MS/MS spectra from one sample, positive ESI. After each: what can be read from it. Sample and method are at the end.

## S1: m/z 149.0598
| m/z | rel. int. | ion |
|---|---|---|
| 86.8919 | 9 |  |
| 91.0527 | 9 | C7H7+ loss of C2H2O2 |
| 93.0644 | 7 |  |
| 95.0788 | 8 |  |
| 96.0581 | 8 |  |
| 102.0422 | 8 |  |
| 103.0300 | 9 |  |
| 103.0543 | 100 | C8H7+ loss of CH2O2 |
| 104.0530 | 9 |  |
| 104.0757 | 8 |  |
| 107.0524 | 9 |  |
| 110.0625 | 8 |  |
| 110.0833 | 13 |  |
| 119.0705 | 9 |  |
| 120.0844 | 7 |  |
| 130.0633 | 8 |  |
| 134.1044 | 8 |  |
| 135.0891 | 10 |  |
Annotation: Ion C9H9O2+, likely [M+H]+ of C9H8O2; structure open. Elutes at 33 s.
Possible structures for C9H8O2 [M+H]+ (probability): Cinnamic acid, O=C(O)C=Cc1ccccc1, p=0.38; other, p=0.62

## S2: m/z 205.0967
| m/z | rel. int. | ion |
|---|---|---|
| 91.0536 | 5 | C7H7+ loss of C4H6N2O2 |
| 115.0543 | 24 | C9H7+ loss of C2H6N2O2 |
| 116.0573 | 4 |  |
| 117.0588 | 14 |  |
| 118.0650 | 88 | C8H8N+ from *c1c[nH]c2ccccc12 |
| 119.0685 | 8 |  |
| 130.0649 | 19 | C9H8N+ indolylmethyl (quinolinium) |
| 131.0681 | 4 |  |
| 132.0804 | 31 | C9H10N+ from *Cc1c[nH]c2ccccc12 |
| 142.0645 | 26 | C10H8N+ loss of CH5NO2 |
| 143.0725 | 53 |  |
| 144.0801 | 49 | C10H10N+ loss of CH3NO2 |
| 145.0832 | 5 |  |
| 146.0597 | 100 | C9H8NO+ loss of C2H5NO |
| 147.0628 | 12 |  |
| 159.0908 | 17 | C10H11N2+ tryptophan immonium |
| 170.0596 | 22 | C11H8NO+ loss of H2O + NH3 |
| 188.0701 | 16 | C11H10NO2+ loss of NH3 |
Annotation: Tryptophan, C11H12N2O2, [M+H]+, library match (level 2). SMILES C(c1c[nH]c2ccccc12)C(N)C(=O)O. Elutes at 55 s.

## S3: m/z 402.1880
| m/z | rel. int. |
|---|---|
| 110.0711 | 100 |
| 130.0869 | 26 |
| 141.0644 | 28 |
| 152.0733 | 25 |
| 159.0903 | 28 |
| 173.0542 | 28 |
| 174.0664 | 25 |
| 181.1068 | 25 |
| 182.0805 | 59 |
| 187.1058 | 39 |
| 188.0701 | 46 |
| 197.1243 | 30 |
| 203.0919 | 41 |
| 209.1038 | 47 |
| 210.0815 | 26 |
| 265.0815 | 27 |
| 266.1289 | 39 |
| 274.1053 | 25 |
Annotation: No annotation. Elutes at 59 s.

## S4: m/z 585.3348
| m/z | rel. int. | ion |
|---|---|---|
| 112.0868 | 10 | C5H10N3+ |
| 157.1061 | 9 |  |
| 169.1338 | 8 | C9H17N2O+ |
| 185.0949 | 6 | C13H13O+ |
| 211.1546 | 24 | C10H19N4O+ |
| 215.1388 | 27 | C10H19N2O3+ |
| 256.1764 | 6 | C11H22N5O2+ |
| 282.1925 | 20 |  |
| 299.2186 | 12 |  |
| 330.1606 | 6 | C9H24N5O8+ |
| 354.1775 | 24 | C15H24N5O5+ |
| 371.2029 | 100 |  |
| 372.2080 | 19 |  |
| 373.2094 | 6 |  |
| 374.1539 | 7 | C15H24N3O8+ |
| 486.2681 | 12 | C20H36N7O7+ loss of C5H9NO |
| 568.3071 | 15 | C25H42N7O8+ loss of NH3 |
| 585.3365 | 92 | precursor |
Annotation: Ion C25H45N8O8+, likely [M+H]+ of C25H44N8O8; structure open. Class: Polypeptides. Elutes at 80 s.
Possible structures for C25H44N8O8 [M+H]+ (probability): CC(C)C(NC(=O)C1CCCN1C(=O)C(CC(=O)O)NC(=O)C(NC(=O)C(N)CCCNC(=N)N)C(C)C)C(=O)O (in silico), p=0.17; other, p=0.83

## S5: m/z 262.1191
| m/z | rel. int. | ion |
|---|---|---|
| 115.0529 | 17 | C9H7+ loss of C4H9N3O3 |
| 117.0581 | 20 |  |
| 120.0798 | 9 |  |
| 121.0620 | 13 |  |
| 129.0980 | 9 |  |
| 130.0642 | 45 | C9H8N+ loss of C4H8N2O3 |
| 132.0799 | 65 | C9H10N+ loss of C4H6N2O3 |
| 133.0822 | 13 |  |
| 142.0644 | 48 | C10H8N+ loss of C3H8N2O3 |
| 143.0756 | 8 |  |
| 144.0799 | 100 | C10H10N+ loss of C3H6N2O3 |
| 145.0850 | 22 |  |
| 158.0812 | 22 | C7H12NO3+ loss of C6H4N2 |
| 159.0919 | 96 | C10H11N2+ loss of C3H5NO3 |
| 160.0888 | 9 |  |
| 170.0597 | 34 | C11H8NO+ loss of C2H8N2O2 |
| 203.0802 | 17 | C11H11N2O2+ loss of C2H5NO |
| 245.0914 | 15 | C13H13N2O3+ loss of NH3 |
Annotation: Level 3: C13H15N3O3 | [M+H]+ | Trp-gly or isomer | NC(Cc1c[nH]c2ccccc12)C(=O)NCC(=O)O. Elutes at 82 s.

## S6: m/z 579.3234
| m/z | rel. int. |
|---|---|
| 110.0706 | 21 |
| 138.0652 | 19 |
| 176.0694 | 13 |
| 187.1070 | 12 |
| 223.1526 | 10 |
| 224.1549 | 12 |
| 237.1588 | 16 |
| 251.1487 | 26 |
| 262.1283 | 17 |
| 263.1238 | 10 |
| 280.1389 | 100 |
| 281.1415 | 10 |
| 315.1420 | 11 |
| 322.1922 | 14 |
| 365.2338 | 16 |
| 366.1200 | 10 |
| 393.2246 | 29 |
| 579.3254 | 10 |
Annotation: Not annotated. Elutes at 100 s.

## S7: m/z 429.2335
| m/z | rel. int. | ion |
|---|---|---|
| 153.1021 | 3 |  |
| 169.0985 | 8 |  |
| 169.1329 | 5 | C9H17N2O+ |
| 185.0909 | 17 | C8H13N2O3+ |
| 186.0952 | 3 |  |
| 187.1059 | 8 | C8H15N2O3+ |
| 203.1036 | 4 |  |
| 213.0858 | 9 | C9H13N2O4+ |
| 215.1020 | 8 | C9H15N2O4+ |
| 215.1382 | 100 | C10H19N2O3+ |
| 216.1410 | 12 |  |
| 295.1289 | 5 | C14H19N2O5+ loss of C5H14N2O2 |
| 330.1667 | 3 |  |
Annotation: Ion C19H33N4O7+, likely [M+H]+ of C19H32N4O7; structure open. Elutes at 101 s.
Possible structures for C19H32N4O7 [M+H]+ (probability): CC(C)C(N)C(=O)NC(CC(=O)O)C(=O)N1CCCC1C(=O)NC(C(=O)O)C(C)C (in silico), p=0.16; other, p=0.84

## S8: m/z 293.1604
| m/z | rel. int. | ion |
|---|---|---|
| 110.0705 | 5 | C5H8N3+ loss of C9H13NO3 |
| 119.0491 | 16 | C8H7O+ loss of C6H14N4O2 |
| 120.0533 | 4 |  |
| 133.0287 | 6 | C8H5O2+ loss of C6H16N4O |
| 147.0435 | 100 | C9H7O2+ loss of C5H14N4O |
| 147.1245 | 4 |  |
| 148.0468 | 10 |  |
| 161.0237 | 6 | C9H5O3+ loss of C5H16N4 |
| 193.0504 | 3 |  |
| 216.0998 | 4 |  |
| 237.0761 | 14 |  |
| 255.1213 | 3 |  |
| 275.1494 | 3 |  |
| 293.1591 | 4 | precursor |
Annotation: Ion C14H21N4O3+, likely [M+H]+ of C14H20N4O3; structure open. Class: Cinnamic acids and derivatives. Elutes at 117 s.
Possible structures for C14H20N4O3 [M+H]+ (probability): N=C(N)NCC(O)CCNC(=O)C=Cc1ccc(O)cc1, p=0.27; NC(N)=NCCC(O)CNC(=O)C=Cc1ccc(O)cc1, p=0.04; other, p=0.69

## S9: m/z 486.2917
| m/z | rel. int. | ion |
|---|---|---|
| 139.0856 | 7 | C7H11N2O+ |
| 157.0973 | 16 | C7H13N2O2+ |
| 158.0988 | 4 |  |
| 167.0806 | 8 | C8H11N2O2+ |
| 185.0904 | 24 |  |
| 185.1643 | 31 | C10H21N2O+ |
| 186.0940 | 4 |  |
| 186.1665 | 6 |  |
| 187.1070 | 100 | C8H15N2O3+ |
| 188.1103 | 12 |  |
| 201.1210 | 7 |  |
| 213.1589 | 21 | C11H21N2O2+ |
| 256.1288 | 8 | C11H18N3O4+ |
| 274.1391 | 39 | C11H20N3O5+ |
| 275.1423 | 5 |  |
| 282.1758 | 4 |  |
| 284.1204 | 3 |  |
| 300.1873 | 7 | C9H26N5O6+ loss of C13H14O |
Annotation: Ion C22H40N5O7+, likely [M+H]+ of C22H39N5O7; structure open. Class: Polypeptides. Elutes at 130 s.
Possible structures for C22H39N5O7 [M+H]+ (probability): CC(C)CC(NC(=O)C(N)C(C)C)C(=O)NC(CO)C(=O)N1CCCC1C(=O)NC(C)C(=O)O, p=0.30; CCC(C)C(NC(=O)C(N)C(C)C)C(=O)NC(CO)C(=O)N1CCCC1C(=O)NC(C)C(=O)O (in silico), p=0.05; other, p=0.65

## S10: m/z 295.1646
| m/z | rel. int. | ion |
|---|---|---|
| 91.0548 | 10 | C7H7+ |
| 107.0499 | 4 | C7H7O+ loss of C8H16N2O3 |
| 110.0712 | 6 |  |
| 118.0634 | 7 |  |
| 119.0482 | 31 | C8H7O+ loss of C7H16N2O3 |
| 120.0503 | 5 |  |
| 136.0754 | 100 | C8H10NO+ loss of C7H13NO3 |
| 137.0800 | 12 |  |
| 145.0282 | 5 | C9H5O2+ loss of C6H18N2O2 |
| 147.0439 | 18 | C9H7O2+ loss of C6H16N2O2 |
| 148.0455 | 6 |  |
| 148.1096 | 5 |  |
| 149.0734 | 6 |  |
| 150.0773 | 11 | C5H12NO4+ loss of C10H11N |
| 163.0383 | 22 | C9H7O3+ loss of C6H16N2O |
| 164.0437 | 5 |  |
| 204.0996 | 4 |  |
| 234.1118 | 6 | C13H16NO3+ loss of C2H7NO |
Annotation: Ion C15H23N2O4+, likely [M+H]+ of C15H22N2O4; structure open. Class: Carboxylic acids and derivatives. Elutes at 141 s.
Possible structures for C15H22N2O4 [M+H]+ (probability): 2-(6-aminohexanoylamino)-3-(4-hydroxyphenyl)propanoic acid, NCCCCCC(=O)NC(Cc1ccc(O)cc1)C(=O)O, p=0.08; H-Leu-Tyr-OH, CC(C)CC(N)C(=O)NC(Cc1ccc(O)cc1)C(=O)O, p=0.04; H-Tyr-Leu-OH, CC(C)CC(NC(=O)C(N)Cc1ccc(O)cc1)C(=O)O, p=0.04; H-Tyr-Ile-OH, CCC(C)C(NC(=O)C(N)Cc1ccc(O)cc1)C(=O)O, p=0.04; other, p=0.80

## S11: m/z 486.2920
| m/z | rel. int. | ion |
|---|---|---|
| 157.0966 | 18 | C7H13N2O2+ |
| 167.0806 | 5 | C8H11N2O2+ |
| 185.0914 | 18 | C8H13N2O3+ |
| 185.1642 | 27 | C10H21N2O+ |
| 187.1075 | 100 | C8H15N2O3+ |
| 188.1102 | 8 |  |
| 201.1230 | 4 | C9H17N2O3+ |
| 213.1589 | 19 | C11H21N2O2+ |
| 214.1610 | 3 |  |
| 256.1284 | 5 | C11H18N3O4+ |
| 274.1396 | 24 | C11H20N3O5+ |
| 275.1413 | 4 |  |
Annotation: Ion C22H40N5O7+, likely [M+H]+ of C22H39N5O7; structure open. Elutes at 143 s.
Possible structures for C22H39N5O7 [M+H]+ (probability): CC(C)CC(NC(=O)C(N)C(C)C)C(=O)NC(CO)C(=O)N1CCCC1C(=O)NC(C)C(=O)O, p=0.30; CCC(C)C(NC(=O)C(N)C(C)C)C(=O)NC(CO)C(=O)N1CCCC1C(=O)NC(C)C(=O)O (in silico), p=0.05; other, p=0.65

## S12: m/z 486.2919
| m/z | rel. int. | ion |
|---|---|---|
| 139.0869 | 4 |  |
| 157.0970 | 16 | C7H13N2O2+ |
| 167.0803 | 4 | C8H11N2O2+ |
| 185.0908 | 23 | C8H13N2O3+ |
| 185.1641 | 28 | C10H21N2O+ |
| 186.0931 | 4 |  |
| 187.1076 | 100 | C8H15N2O3+ |
| 188.1102 | 11 |  |
| 201.1224 | 5 | C9H17N2O3+ |
| 213.1597 | 20 | C11H21N2O2+ |
| 214.1625 | 3 |  |
| 256.1283 | 7 | C11H18N3O4+ |
| 274.1391 | 22 | C11H20N3O5+ |
| 275.1426 | 4 |  |
| 300.1917 | 5 | C14H26N3O4+ loss of C8H14N2O3 |
Annotation: Ion C22H40N5O7+, likely [M+H]+ of C22H39N5O7; structure open. Elutes at 144 s.
Possible structures for C22H39N5O7 [M+H]+ (probability): CC(C)CC(NC(=O)C(N)C(C)C)C(=O)NC(CO)C(=O)N1CCCC1C(=O)NC(C)C(=O)O, p=0.30; CCC(C)C(NC(=O)C(N)C(C)C)C(=O)NC(CO)C(=O)N1CCCC1C(=O)NC(C)C(=O)O (in silico), p=0.05; other, p=0.65

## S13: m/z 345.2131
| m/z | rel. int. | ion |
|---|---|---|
| 110.0242 | 22 | C5H4NO2+ |
| 110.0703 | 16 | C5H8N3+ |
| 118.0858 | 24 | C5H12NO2+ |
| 124.0741 | 19 |  |
| 127.0863 | 41 | C6H11N2O+ |
| 135.0543 | 36 | C7H7N2O+ |
| 141.1015 | 100 | C7H13N2O+ |
| 152.0693 | 26 |  |
| 155.1184 | 39 | C8H15N2O+ loss of C7H14N2O4 |
| 166.0824 | 15 | C4H12N3O4+ loss of C11H17NO |
| 169.0972 | 92 | C8H13N2O2+ loss of C7H16N2O3 |
| 186.1230 | 98 | C8H16N3O2+ loss of C7H13NO3 |
| 187.1075 | 22 | C8H15N2O3+ loss of C7H14N2O2 |
| 200.1376 | 28 | C9H18N3O2+ loss of C6H11NO3 |
| 201.1226 | 37 | C9H17N2O3+ loss of C6H12N2O2 |
| 212.0373 | 24 |  |
| 231.1731 | 16 |  |
| 241.1502 | 16 | C7H21N4O5+ loss of C8H8 |
Annotation: Ion C15H29N4O5+, likely [M+H]+ of C15H28N4O5; structure open. Elutes at 148 s.

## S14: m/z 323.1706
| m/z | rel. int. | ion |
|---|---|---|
| 110.0703 | 4 | C5H8N3+ |
| 112.0871 | 8 | C5H10N3+ |
| 117.0324 | 10 | C8H5O+ |
| 129.1056 | 6 |  |
| 141.1049 | 4 |  |
| 145.0276 | 73 | C9H5O2+ loss of C6H18N4O2 |
| 146.0309 | 6 |  |
| 147.1238 | 11 | C5H15N4O+ loss of C10H8O3 |
| 149.0599 | 6 | C9H9O2+ loss of C6H14N4O2 |
| 175.1203 | 6 |  |
| 177.0538 | 100 | C10H9O3+ loss of C5H14N4O |
| 178.0568 | 14 |  |
| 204.0995 | 4 |  |
| 227.1020 | 5 | C10H15N2O4+ loss of C5H8N2 |
| 234.1077 | 5 |  |
| 241.1276 | 5 | C10H17N4O3+ loss of C5H6O |
| 264.1184 | 4 |  |
| 323.1707 | 13 | precursor |
Annotation: Ion C15H23N4O4+, likely [M+H]+ of C15H22N4O4; structure open. Elutes at 154 s.
Possible structures for C15H22N4O4 [M+H]+ (probability): COc1cc(C=CC(=O)NCCC(O)CNC(=N)N)ccc1O (in silico), p=0.11; COc1cc(C=CC(=O)NCC(O)CCNC(=N)N)ccc1O (in silico), p=0.03; other, p=0.86

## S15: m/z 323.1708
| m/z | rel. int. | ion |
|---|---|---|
| 110.0723 | 3 |  |
| 112.0871 | 4 |  |
| 117.0326 | 16 | C8H5O+ |
| 130.0961 | 3 | C5H12N3O+ loss of C10H11NO3 |
| 145.0283 | 53 | C9H5O2+ loss of C6H18N4O2 |
| 146.0305 | 4 |  |
| 147.1237 | 4 | C5H15N4O+ loss of C10H8O3 |
| 149.0601 | 8 | C9H9O2+ loss of C6H14N4O2 |
| 177.0542 | 100 | C10H9O3+ loss of C5H14N4O |
| 178.0574 | 13 |  |
| 305.1587 | 4 |  |
| 323.1673 | 8 | precursor |
Annotation: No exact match. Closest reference: Feruloyl agmatine, COc1cc(C=CC(=O)NCCCCN=C(N)N)ccc1O ([M+H]+ 307.1765), shifted by +15.9949 (+O). Formula C15H22N4O4, [M+H]+. The formula is firmer than the structure. Elutes at 159 s.

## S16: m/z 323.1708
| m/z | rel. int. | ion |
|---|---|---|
| 110.0697 | 5 |  |
| 117.0333 | 10 | C8H5O+ |
| 120.0804 | 3 |  |
| 129.1084 | 5 |  |
| 145.0281 | 51 | C9H5O2+ loss of C6H18N4O2 |
| 146.0298 | 5 |  |
| 147.1241 | 6 | C5H15N4O+ loss of C10H8O3 |
| 149.0593 | 10 | C9H9O2+ loss of C6H14N4O2 |
| 177.0540 | 100 | C10H9O3+ loss of C5H14N4O |
| 178.0574 | 6 |  |
| 305.1570 | 4 |  |
| 323.1715 | 7 | precursor |
Annotation: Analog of Feruloyl agmatine (COc1cc(C=CC(=O)NCCCCN=C(N)N)ccc1O); mass difference +15.9949, +O. So [M+H]+ of C15H22N4O4. Treat the relationship as a lead only. Elutes at 160 s.

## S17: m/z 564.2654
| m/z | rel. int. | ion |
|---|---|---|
| 120.0812 | 12 | C8H10N+ |
| 153.1021 | 6 | C8H13N2O+ |
| 166.0632 | 5 |  |
| 186.0903 | 6 | C12H12NO+ |
| 187.1071 | 100 | C8H15N2O3+ |
| 188.1098 | 11 |  |
| 209.1380 | 6 |  |
| 231.1122 | 17 | C13H15N2O2+ |
| 237.1337 | 26 |  |
| 249.1223 | 43 | C13H17N2O3+ |
| 250.1284 | 7 |  |
| 251.1488 | 8 |  |
| 259.1066 | 10 | C14H15N2O3+ |
| 277.1160 | 13 |  |
| 288.1534 | 13 |  |
| 350.2155 | 13 |  |
| 360.1537 | 8 |  |
| 451.2644 | 9 |  |
Annotation: Ion C26H38N5O9+, likely [M+H]+ of C26H37N5O9; structure open. Class: Polypeptides. Elutes at 168 s.
Possible structures for C26H37N5O9 [M+H]+ (probability): CC(NC(=O)C1CCCN1C(=O)C(NC(=O)C(Cc1ccccc1)NC(=O)C(N)CCC(=O)O)C(C)O)C(=O)O (in silico), p=0.20; other, p=0.80

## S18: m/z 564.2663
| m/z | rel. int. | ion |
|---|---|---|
| 120.0803 | 20 | C8H10N+ |
| 166.0603 | 11 | C7H8N3O2+ |
| 181.0956 | 7 |  |
| 187.1069 | 100 | C8H15N2O3+ |
| 188.1101 | 12 |  |
| 204.1002 | 7 |  |
| 209.1385 | 7 |  |
| 220.1076 | 7 | C11H14N3O2+ |
| 231.1114 | 11 | C13H15N2O2+ |
| 237.1330 | 35 |  |
| 249.1223 | 44 | C13H17N2O3+ |
| 250.1254 | 10 |  |
| 259.1070 | 11 | C14H15N2O3+ |
| 270.1469 | 7 |  |
| 277.1176 | 20 | C14H17N2O4+ |
| 288.1549 | 17 | C12H22N3O5+ |
| 350.2181 | 15 |  |
| 451.2630 | 8 |  |
Annotation: Ion C26H38N5O9+, likely [M+H]+ of C26H37N5O9; structure open. Elutes at 169 s.
Possible structures for C26H37N5O9 [M+H]+ (probability): CC(NC(=O)C1CCCN1C(=O)C(NC(=O)C(Cc1ccccc1)NC(=O)C(N)CCC(=O)O)C(C)O)C(=O)O (in silico), p=0.20; other, p=0.80

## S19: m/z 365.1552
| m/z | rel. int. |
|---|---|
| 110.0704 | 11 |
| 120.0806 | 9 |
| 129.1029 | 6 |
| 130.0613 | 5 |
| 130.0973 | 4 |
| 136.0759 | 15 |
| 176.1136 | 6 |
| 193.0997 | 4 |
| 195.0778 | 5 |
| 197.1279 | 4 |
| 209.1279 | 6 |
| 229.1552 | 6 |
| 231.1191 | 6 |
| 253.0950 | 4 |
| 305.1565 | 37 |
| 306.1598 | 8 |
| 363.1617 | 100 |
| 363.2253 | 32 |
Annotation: Unknown. Elutes at 172 s.

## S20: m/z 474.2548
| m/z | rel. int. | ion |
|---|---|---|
| 141.1020 | 25 | C7H13N2O+ |
| 155.1153 | 18 |  |
| 166.0850 | 20 | C9H12NO2+ |
| 183.1123 | 30 | C9H15N2O2+ |
| 185.0547 | 29 | C7H9N2O4+ |
| 187.1072 | 54 | C8H15N2O3+ |
| 200.1362 | 21 |  |
| 201.1225 | 61 | C9H17N2O3+ |
| 202.0814 | 21 | C7H12N3O4+ |
| 212.0914 | 41 |  |
| 228.1325 | 17 | C10H18N3O3+ |
| 229.1175 | 100 | C10H17N2O4+ |
| 230.0755 | 43 | C8H12N3O5+ |
| 246.1440 | 25 | C10H20N3O4+ |
| 280.1295 | 17 | C13H18N3O4+ loss of C7H18N2O4 |
| 298.1388 | 35 | C13H20N3O5+ loss of C7H16N2O3 |
| 343.1570 | 28 |  |
| 344.1442 | 64 | C14H22N3O7+ loss of C6H14N2O |
Annotation: The ion is C20H36N5O8+. Elutes at 175 s.

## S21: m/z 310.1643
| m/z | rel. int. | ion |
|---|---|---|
| 110.0712 | 14 |  |
| 119.0485 | 9 | C8H7O+ loss of C8H17NO4 |
| 120.0807 | 9 |  |
| 132.0802 | 4 |  |
| 147.0439 | 14 | C9H7O2+ loss of C7H17NO3 |
| 164.0473 | 4 |  |
| 175.0387 | 33 |  |
| 176.0412 | 3 |  |
| 179.0697 | 3 | C10H11O3+ loss of C6H13NO2 |
| 207.0647 | 28 | C11H11O4+ loss of C5H13NO |
| 208.0675 | 4 |  |
| 236.0673 | 4 |  |
| 251.0912 | 100 | C13H15O5+ loss of C3H9N |
| 252.0949 | 15 |  |
Annotation: Formula C16H24NO5, ion [M]+. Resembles Sinapine (COc1cc(C=CC(=O)OCC[N+](C)(C)C)cc(OC)c1O) but not peak for peak; possibly an isomer. Elutes at 178 s.

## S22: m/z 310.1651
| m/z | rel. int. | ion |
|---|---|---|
| 119.0491 | 8 | C8H7O+ loss of C8H17NO4 |
| 147.0435 | 15 | C9H7O2+ coumaroyl acylium |
| 164.0471 | 4 |  |
| 175.0388 | 38 |  |
| 176.0418 | 5 |  |
| 207.0653 | 29 | C11H11O4+ from *C(=O)C=Cc1cc(OC)c(O)c(OC)c1 |
| 208.0686 | 4 |  |
| 236.0665 | 4 |  |
| 251.0916 | 100 | C13H15O5+ from *CCOC(=O)C=Cc1cc(OC)c(O)c(OC)c1 |
| 252.0944 | 16 |  |
Annotation: C16H24NO5, seen as [M]+. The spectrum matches Sinapine, c1c(C=CC(=O)OCC[N+](C)(C)C)cc(OC)c(O)c1OC (MSI level 2). Elutes at 183 s.

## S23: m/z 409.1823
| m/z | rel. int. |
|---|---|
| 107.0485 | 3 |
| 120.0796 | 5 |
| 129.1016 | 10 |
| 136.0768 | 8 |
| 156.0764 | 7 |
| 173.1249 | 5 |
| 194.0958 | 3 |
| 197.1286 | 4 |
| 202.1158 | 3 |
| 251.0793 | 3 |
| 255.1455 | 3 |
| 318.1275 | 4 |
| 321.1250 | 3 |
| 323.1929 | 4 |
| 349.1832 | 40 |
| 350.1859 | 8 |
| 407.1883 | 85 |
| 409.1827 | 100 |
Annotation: Not annotated. Elutes at 189 s.

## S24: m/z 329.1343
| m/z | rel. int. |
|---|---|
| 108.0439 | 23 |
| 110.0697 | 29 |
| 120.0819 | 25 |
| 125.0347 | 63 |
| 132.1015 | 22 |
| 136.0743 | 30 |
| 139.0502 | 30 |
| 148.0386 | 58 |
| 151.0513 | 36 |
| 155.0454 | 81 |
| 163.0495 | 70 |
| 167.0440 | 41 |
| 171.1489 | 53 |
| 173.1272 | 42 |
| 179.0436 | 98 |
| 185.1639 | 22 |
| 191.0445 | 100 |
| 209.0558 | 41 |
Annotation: Unassigned. Elutes at 191 s.

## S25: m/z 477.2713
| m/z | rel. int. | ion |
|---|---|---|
| 116.0708 | 34 | C5H10NO2+ |
| 119.0491 | 4 |  |
| 136.0758 | 100 | C8H10NO+ |
| 137.0788 | 10 |  |
| 147.0438 | 3 |  |
| 171.1492 | 59 | C9H19N2O+ |
| 172.1523 | 6 |  |
| 199.1439 | 38 | C10H19N2O2+ |
| 200.1462 | 5 |  |
| 235.1438 | 4 |  |
| 262.1071 | 5 | C14H16NO4+ |
| 279.1339 | 40 | C14H19N2O4+ loss of C10H18N2O2 |
| 280.1370 | 6 |  |
Annotation: Ion C24H37N4O6+, likely [M+H]+ of C24H36N4O6; structure open. Elutes at 192 s.
Possible structures for C24H36N4O6 [M+H]+ (probability): CC(C)C(N)C(=O)NC(C(=O)NC(Cc1ccc(O)cc1)C(=O)N1CCCC1C(=O)O)C(C)C (in silico), p=0.22; other, p=0.78

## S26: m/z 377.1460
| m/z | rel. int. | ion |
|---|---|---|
| 110.0732 | 5 |  |
| 120.0809 | 7 |  |
| 129.1013 | 3 |  |
| 130.0663 | 3 |  |
| 172.0865 | 21 | C10H10N3+ |
| 173.0881 | 4 |  |
| 198.0655 | 8 | C11H8N3O+ loss of C6H13NO5 |
| 200.0800 | 7 | C11H10N3O+ loss of C6H11NO5 |
| 216.0760 | 10 |  |
| 218.0819 | 4 |  |
| 243.0872 | 100 |  |
| 244.0910 | 14 |  |
| 245.0904 | 6 |  |
| 359.1335 | 4 | C17H19N4O5+ loss of H2O |
| 377.1452 | 23 | precursor |
Annotation: Formula C17H20N4O6, ion [M+H]+. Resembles Riboflavin (Cc1cc2nc3c(=O)[nH]c(=O)nc-3n(CC(O)C(O)C(O)CO)c2cc1C) but not peak for peak; possibly an isomer. Elutes at 194 s.

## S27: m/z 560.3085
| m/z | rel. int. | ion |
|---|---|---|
| 120.0809 | 5 | C8H10N+ |
| 126.0545 | 3 |  |
| 176.1058 | 6 | C11H14NO+ |
| 195.1124 | 5 | C10H15N2O2+ |
| 215.1392 | 81 | C10H19N2O3+ |
| 216.1417 | 11 |  |
| 221.1273 | 5 | C12H17N2O2+ |
| 231.1125 | 4 |  |
| 312.1922 | 100 | C15H26N3O4+ |
| 313.1949 | 20 |  |
Annotation: Ion C28H42N5O7+, likely [M+H]+ of C28H41N5O7; structure open. Class: Polypeptides. Elutes at 229 s.
Possible structures for C28H41N5O7 [M+H]+ (probability): CC(C)C(NC(=O)C1CCCN1C(=O)C1CCCN1C(=O)C(NC(=O)C(N)Cc1ccccc1)C(C)O)C(=O)O (in silico), p=0.22; other, p=0.78

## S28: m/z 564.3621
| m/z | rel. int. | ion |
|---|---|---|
| 131.0698 | 5 | C6H11O3+ |
| 133.0859 | 100 | C6H13O3+ |
| 134.0890 | 6 |  |
| 175.0960 | 5 | C8H15O4+ |
| 177.1122 | 65 | C8H17O4+ |
| 178.1157 | 7 |  |
| 221.1385 | 13 | C10H21O5+ |
| 265.1643 | 6 | C12H25O6+ |
| 293.1429 | 23 |  |
| 547.3316 | 23 | C24H51O13+ loss of NH3 |
| 548.3356 | 6 |  |
| 564.3591 | 4 | precursor |
Annotation: The ion is C24H54NO13+. Elutes at 235 s.

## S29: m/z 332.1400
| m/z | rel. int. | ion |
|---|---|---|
| 120.0803 | 8 |  |
| 189.0440 | 9 | C10H6FN2O+ loss of C7H13NO2 |
| 198.0657 | 7 |  |
| 203.0618 | 13 |  |
| 204.0694 | 27 |  |
| 205.0757 | 26 |  |
| 206.0815 | 7 |  |
| 217.0764 | 7 |  |
| 231.0554 | 18 | C12H8FN2O2+ loss of C5H11NO |
| 231.0907 | 23 |  |
| 245.1083 | 100 |  |
| 246.1107 | 17 |  |
| 268.1443 | 9 |  |
| 288.1499 | 51 | C16H19FN3O+ loss of CO2 |
| 289.1526 | 8 |  |
| 314.1277 | 30 | C17H17FN3O2+ loss of H2O |
| 315.1316 | 7 |  |
| 332.1402 | 36 | precursor |
Annotation: Ion C17H19FN3O3+, likely [M+H]+ of C17H18FN3O3; structure open. Class: Quinolines and derivatives. Elutes at 237 s.

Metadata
The study covers: Homo sapiens, Rattus norvegicus
Instrument: maXis
Preparation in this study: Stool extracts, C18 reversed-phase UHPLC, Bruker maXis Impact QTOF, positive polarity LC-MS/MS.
Material: stool
Method: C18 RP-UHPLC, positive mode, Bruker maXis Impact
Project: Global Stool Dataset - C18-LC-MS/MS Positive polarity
